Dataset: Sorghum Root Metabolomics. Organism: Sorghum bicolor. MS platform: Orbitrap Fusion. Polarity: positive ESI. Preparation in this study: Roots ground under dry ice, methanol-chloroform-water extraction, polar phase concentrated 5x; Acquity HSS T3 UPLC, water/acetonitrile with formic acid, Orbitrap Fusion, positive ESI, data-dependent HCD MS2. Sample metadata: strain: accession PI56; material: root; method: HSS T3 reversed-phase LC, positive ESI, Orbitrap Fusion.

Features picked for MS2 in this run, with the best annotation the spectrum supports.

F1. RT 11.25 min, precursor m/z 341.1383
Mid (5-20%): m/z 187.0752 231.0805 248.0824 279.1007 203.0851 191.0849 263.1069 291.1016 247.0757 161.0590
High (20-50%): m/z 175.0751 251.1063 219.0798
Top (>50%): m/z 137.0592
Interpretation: Fragment formulas: 251.1063 C17H15O2+, 219.0798 C16H11O+, 175.0751 C11H11O2+, 137.0592 C8H9O2+. Composition C20H21O5+; not identified further.
Chance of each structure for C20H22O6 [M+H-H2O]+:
Dehydrodiconiferyl alcohol, COc1cc(C2Oc3c(OC)cc(C=CCO)cc3C2CO)ccc1O (9%)
COc1cc(C2Oc3cc(C=CCO)cc(OC)c3C2CO)ccc1O (3%)
not listed (88%)

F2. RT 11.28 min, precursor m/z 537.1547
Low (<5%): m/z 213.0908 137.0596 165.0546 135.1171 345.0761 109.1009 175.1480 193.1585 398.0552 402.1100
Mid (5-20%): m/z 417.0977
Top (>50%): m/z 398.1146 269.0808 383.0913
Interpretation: Not annotated.

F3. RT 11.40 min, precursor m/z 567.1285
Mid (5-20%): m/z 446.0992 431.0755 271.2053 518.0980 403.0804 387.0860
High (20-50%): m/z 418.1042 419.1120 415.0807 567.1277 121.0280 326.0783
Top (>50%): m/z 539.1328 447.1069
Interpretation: C32H23O10+; most likely C32H22O10 as [M+H]+. No structure assigned.

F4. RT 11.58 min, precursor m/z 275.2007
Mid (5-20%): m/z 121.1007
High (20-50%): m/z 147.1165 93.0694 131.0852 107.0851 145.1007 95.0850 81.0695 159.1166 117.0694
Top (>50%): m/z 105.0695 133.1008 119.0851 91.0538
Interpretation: Fragments: 133.1008 C10H13+, 119.0851 C9H11+, 105.0695 C8H9+, 91.0538 C7H7+. Composition C18H27O2+; not identified further.

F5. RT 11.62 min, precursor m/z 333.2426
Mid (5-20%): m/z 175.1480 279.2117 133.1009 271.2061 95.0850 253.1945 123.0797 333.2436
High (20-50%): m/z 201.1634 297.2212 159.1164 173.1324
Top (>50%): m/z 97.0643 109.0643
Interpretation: Fragments: 297.2212 C21H29O+, 201.1634 C15H21+, 109.0643 C7H9O+, 97.0643 C6H9O+. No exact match. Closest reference: 21-hydroxyprogesterone64-85-7, CC12CCC(=O)C=C1CCC1C2CCC2(C)C(C(=O)CO)CCC12 ([M+H]+ 331.2268), shifted by +2.0157 (+H2). Formula C21H32O3, [M+H]+. The scaffold is a hypothesis.

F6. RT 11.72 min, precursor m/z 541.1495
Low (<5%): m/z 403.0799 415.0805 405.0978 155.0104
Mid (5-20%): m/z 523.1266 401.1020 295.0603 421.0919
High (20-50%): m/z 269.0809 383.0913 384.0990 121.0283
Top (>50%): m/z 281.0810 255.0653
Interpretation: Not annotated.

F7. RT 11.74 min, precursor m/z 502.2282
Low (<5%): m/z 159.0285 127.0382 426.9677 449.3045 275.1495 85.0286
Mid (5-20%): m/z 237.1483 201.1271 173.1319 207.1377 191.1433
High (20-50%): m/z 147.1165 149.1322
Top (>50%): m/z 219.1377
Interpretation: Main product ions: 237.1483 C14H21O3+, 219.1377 C14H19O2+, 201.1271 C14H17O+, 173.1319 C13H17+, 149.1322 C11H17+, 147.1165 C11H15+. C23H36NO11+; most likely C23H32O11 as [M+NH4]+. No structure assigned.

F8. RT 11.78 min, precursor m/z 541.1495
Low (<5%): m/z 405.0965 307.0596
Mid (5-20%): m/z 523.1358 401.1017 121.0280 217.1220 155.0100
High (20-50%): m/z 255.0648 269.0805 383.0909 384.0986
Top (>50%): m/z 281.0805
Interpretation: Fragments: 281.0805 C17H13O4+, 269.0805 C16H13O4+, 255.0648 C15H11O4+. Level 4: C31H24O9 | [M+H]+.

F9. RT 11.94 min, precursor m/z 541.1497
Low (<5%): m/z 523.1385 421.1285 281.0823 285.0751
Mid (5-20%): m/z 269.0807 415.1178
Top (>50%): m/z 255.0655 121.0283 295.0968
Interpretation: No annotation.

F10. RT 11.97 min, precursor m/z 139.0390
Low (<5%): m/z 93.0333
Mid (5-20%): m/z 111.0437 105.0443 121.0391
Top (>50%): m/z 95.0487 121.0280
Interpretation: Main product ions: 121.0280 C7H5O2+, 111.0437 C6H7O2+, 95.0487 C6H7O+. C7H7O3+; most likely C7H6O3 as [M+H]+. No structure assigned. Class: Benzene and substituted derivatives.
Chance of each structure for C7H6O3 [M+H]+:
4-Hydroxybenzoic acid, O=C(O)c1ccc(O)cc1 (23%)
3-hydroxybenzoic acid, O=C(O)c1cccc(O)c1 (12%)
Salicylic acid, O=C(O)c1ccccc1O (3%)
not listed (62%)

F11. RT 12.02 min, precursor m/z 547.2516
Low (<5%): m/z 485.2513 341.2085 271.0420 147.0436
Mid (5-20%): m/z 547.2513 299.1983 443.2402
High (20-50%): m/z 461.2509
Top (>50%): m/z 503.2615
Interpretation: Assigned ions: 503.2615 C26H40NaO8+, 341.2085 C20H30NaO3+, 299.1983 C18H28NaO2+, 271.0420 C9H12NaO8+. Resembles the [M+Na]+ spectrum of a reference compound (C=C1CCC2C(C)(COC3OC(COC(=O)CC(=O)O)C(O)C(O)C3O)CCCC2(C)C1CCC1=CCOC1=O, m/z 589.2619); the precursor differs by -C2H2O. That gives C27H40O10 ([M+Na]+). The link is tentative.

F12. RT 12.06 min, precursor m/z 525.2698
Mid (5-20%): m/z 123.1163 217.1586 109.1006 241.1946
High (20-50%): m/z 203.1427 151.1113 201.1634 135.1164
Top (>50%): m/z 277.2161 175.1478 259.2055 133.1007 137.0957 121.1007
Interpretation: Main product ions: 277.2161 C18H29O2+, 175.1478 C13H19+. Composition C27H41O10+; not identified further.

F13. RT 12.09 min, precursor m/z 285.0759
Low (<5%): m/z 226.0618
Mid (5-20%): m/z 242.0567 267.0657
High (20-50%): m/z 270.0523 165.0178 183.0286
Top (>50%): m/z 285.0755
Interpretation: Peaks explained: 183.0286 C8H7O5+, 165.0178 C8H5O4+. Composition C16H13O5+; not identified further.

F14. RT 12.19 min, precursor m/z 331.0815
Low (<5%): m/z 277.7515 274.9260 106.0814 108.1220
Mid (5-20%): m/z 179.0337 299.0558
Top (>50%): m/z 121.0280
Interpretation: Main product ions: 179.0337 C9H7O4+, 121.0280 C7H5O2+. Composition C17H15O7+; not identified further.

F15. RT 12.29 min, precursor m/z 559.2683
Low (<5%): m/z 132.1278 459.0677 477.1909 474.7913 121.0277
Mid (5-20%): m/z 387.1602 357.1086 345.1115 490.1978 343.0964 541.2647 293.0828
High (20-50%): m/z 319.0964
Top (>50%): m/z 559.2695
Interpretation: Unknown.

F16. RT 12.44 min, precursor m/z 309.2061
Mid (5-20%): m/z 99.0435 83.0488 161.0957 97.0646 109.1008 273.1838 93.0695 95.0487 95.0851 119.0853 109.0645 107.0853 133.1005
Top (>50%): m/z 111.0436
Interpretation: Peaks explained: 161.0957 C11H13O+, 111.0436 C6H7O2+, 109.1008 C8H13+, 99.0435 C5H7O2+, 97.0646 C6H9O+, 83.0488 C5H7O+. Composition C18H29O4+; not identified further.

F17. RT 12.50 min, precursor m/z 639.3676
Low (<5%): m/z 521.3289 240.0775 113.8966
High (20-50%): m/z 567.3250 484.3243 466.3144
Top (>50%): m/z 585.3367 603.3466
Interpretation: No annotation.

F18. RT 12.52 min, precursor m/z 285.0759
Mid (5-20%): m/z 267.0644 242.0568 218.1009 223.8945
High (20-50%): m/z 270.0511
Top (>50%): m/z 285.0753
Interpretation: C16H13O5+; most likely C16H12O5 as [M+H]+. No structure assigned.

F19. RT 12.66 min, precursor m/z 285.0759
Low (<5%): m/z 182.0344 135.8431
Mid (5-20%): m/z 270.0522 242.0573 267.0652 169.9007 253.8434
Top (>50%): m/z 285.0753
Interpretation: C16H13O5+; most likely C16H12O5 as [M+H]+. No structure assigned.

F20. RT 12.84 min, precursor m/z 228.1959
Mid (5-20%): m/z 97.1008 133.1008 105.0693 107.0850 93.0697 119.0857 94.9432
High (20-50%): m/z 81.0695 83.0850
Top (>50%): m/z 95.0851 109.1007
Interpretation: Peaks explained: 109.1007 C8H13+, 95.0851 C7H11+. Composition C13H26NO2+; not identified further.

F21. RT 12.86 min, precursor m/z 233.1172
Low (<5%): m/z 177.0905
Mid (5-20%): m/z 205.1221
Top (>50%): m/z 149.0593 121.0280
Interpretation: Composition C14H17O3+; not identified further.

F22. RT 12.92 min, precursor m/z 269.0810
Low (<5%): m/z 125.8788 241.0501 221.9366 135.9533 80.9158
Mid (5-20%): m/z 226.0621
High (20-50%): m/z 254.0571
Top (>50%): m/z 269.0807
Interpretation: Composition C16H13O4+; not identified further.

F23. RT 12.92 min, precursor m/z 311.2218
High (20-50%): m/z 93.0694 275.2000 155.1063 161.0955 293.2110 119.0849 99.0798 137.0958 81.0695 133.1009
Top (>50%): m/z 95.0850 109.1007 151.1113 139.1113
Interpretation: Fragment formulas: 151.1113 C10H15O+, 139.1113 C9H15O+, 109.1007 C8H13+, 95.0850 C7H11+. Composition C18H31O4+; not identified further.

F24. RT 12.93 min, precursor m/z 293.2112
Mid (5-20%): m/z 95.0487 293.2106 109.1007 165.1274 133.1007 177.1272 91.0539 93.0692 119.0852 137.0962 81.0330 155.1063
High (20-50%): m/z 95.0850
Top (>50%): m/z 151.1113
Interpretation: Composition C18H29O3+; not identified further.

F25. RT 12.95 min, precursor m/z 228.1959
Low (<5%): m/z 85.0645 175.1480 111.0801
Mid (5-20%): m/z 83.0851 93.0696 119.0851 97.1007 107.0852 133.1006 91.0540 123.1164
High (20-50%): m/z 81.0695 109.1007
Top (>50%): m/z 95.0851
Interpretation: Fragments: 109.1007 C8H13+, 95.0851 C7H11+, 83.0851 C6H11+, 81.0695 C6H9+. Composition C13H26NO2+; not identified further.

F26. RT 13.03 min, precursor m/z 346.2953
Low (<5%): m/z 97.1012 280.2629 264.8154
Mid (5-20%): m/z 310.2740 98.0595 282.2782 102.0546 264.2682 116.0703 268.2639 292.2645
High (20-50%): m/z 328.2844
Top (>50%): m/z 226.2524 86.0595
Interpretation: Fragment formulas: 328.2844 C19H38NO3+, 310.2740 C19H36NO2+, 282.2782 C18H36NO+, 226.2524 C15H32N+, 98.0595 C5H8NO+, 86.0595 C4H8NO+. C19H40NO4+; most likely C19H39NO4 as [M+H]+. No structure assigned.
Chance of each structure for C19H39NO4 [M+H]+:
CCCCCCCCCCCCCC(O)C1NC(CO)C(O)C1O (41%)
2-(hydroxymethyl)-1-tridecylpiperidine-3,4,5-triol, CCCCCCCCCCCCCN1CC(O)C(O)C(O)C1CO (5%)
batzellaside C, CCCCCCCCCCCC(O)CC1CC(O)C(O)C(CO)N1 (4%)
CCCCCCCCCCCCC(O)C1C(O)C(O)C(CO)N1C (in silico) (3%)
not listed (47%)

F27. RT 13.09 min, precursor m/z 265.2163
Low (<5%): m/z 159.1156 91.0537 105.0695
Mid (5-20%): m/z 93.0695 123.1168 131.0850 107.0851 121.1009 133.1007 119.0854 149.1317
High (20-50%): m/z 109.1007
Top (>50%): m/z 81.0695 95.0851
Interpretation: Main product ions: 109.1007 C8H13+, 95.0851 C7H11+, 81.0695 C6H9+. Composition C17H29O2+; not identified further.

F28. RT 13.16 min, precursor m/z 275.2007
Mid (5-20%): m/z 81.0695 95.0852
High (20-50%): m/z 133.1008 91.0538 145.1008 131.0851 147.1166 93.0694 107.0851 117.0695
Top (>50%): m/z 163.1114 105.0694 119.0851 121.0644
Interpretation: Assigned ions: 163.1114 C11H15O+, 133.1008 C10H13+, 121.0644 C8H9O+, 119.0851 C9H11+, 105.0694 C8H9+, 91.0538 C7H7+. Composition C18H27O2+; not identified further.

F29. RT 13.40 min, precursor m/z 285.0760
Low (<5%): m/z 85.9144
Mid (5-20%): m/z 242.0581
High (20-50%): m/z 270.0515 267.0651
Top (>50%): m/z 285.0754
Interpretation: C16H13O5+; most likely C16H12O5 as [M+H]+. No structure assigned.

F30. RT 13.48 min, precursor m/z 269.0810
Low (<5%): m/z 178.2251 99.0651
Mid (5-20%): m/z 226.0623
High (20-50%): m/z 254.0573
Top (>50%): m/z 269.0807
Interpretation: C16H13O4+; most likely C16H12O4 as [M+H]+. No structure assigned.
Chance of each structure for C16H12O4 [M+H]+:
Tectochrysin, COc1cc(O)c2c(=O)cc(-c3ccccc3)oc2c1 (20%)
Trigraecum, COc1cc2c(=O)cc(-c3ccccc3)oc2cc1O (4%)
not listed (76%)

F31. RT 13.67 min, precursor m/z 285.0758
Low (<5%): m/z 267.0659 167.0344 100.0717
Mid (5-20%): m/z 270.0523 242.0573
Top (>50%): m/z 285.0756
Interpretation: C16H13O5+; most likely C16H12O5 as [M+H]+. No structure assigned.
Chance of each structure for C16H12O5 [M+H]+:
Glycitein, COc1cc2c(=O)c(-c3ccc(O)cc3)coc2cc1O (11%)
Genkwanin, COc1cc(O)c2c(=O)cc(-c3ccc(O)cc3)oc2c1 (3%)
not listed (86%)

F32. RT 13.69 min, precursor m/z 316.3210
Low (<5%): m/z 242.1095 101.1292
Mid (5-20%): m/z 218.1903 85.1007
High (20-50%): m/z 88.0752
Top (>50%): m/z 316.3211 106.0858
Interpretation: Composition C19H42NO2+; not identified further.

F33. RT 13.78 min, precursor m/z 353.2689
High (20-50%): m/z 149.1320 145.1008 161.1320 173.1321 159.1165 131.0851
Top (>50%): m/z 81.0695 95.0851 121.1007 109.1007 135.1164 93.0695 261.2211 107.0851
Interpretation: Peaks explained: 95.0851 C7H11+, 81.0695 C6H9+. [M+H]+ of MG 18:3, C21H36O4.
